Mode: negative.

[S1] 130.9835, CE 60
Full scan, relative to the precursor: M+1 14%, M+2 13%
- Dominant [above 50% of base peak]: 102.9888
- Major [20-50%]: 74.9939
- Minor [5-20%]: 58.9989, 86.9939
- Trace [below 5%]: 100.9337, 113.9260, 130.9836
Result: Not annotated. RT 0.4 min.

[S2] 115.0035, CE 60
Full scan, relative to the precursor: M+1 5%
- Dominant [above 50% of base peak]: 68.9958, 71.0139 [C3H3O2- loss of CO2]
- Minor [5-20%]: 97.9314, 115.0038 [precursor]
- Trace [below 5%]: 80.9152
Result: Composition C4H3O4-; not identified further. RT 0.6 min.

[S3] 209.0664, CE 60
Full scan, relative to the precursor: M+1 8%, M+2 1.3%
- Dominant [above 50% of base peak]: 85.0296 [C4H5O2-]
- Major [20-50%]: 57.0345 [C3H5O-], 59.0138 [C2H3O2-], 71.0140 [C3H3O2-], 74.9910, 87.0087 [C3H3O3-], 129.0194 [C5H5O4- loss of C2H8O3], 163.0617 [C6H11O5- loss of CH2O2], 209.0671 [precursor]
- Minor [5-20%]: 101.0245 [C4H5O3-], 154.0298, 180.8102, 191.0417
Result: Composition C7H13O7-; not identified further. Likely class: Organooxygen compounds. RT 0.7 min.

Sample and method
Organism: Quercus ilex
MS platform: Thermo Q Exactive Orbitrap
Preparation in this study: Freeze-dried leaf powder extracted with cold 80% ethanol, sonicated, dried and reconstituted in 50% methanol; UHPLC BEH C18 with water/methanol 0.1% formic acid gradient, Q Exactive Orbitrap, positive and negative modes.
Time: day 12
Method: negative mode
Treatment: control (watered, not inoculated)
Material: leaf
Sample: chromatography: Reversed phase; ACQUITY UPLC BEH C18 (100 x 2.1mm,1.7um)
Dataset: Untargeted metabolomics of Quercus ilex seedlings under drought and Phytophthora cinnamomi inoculation stresses
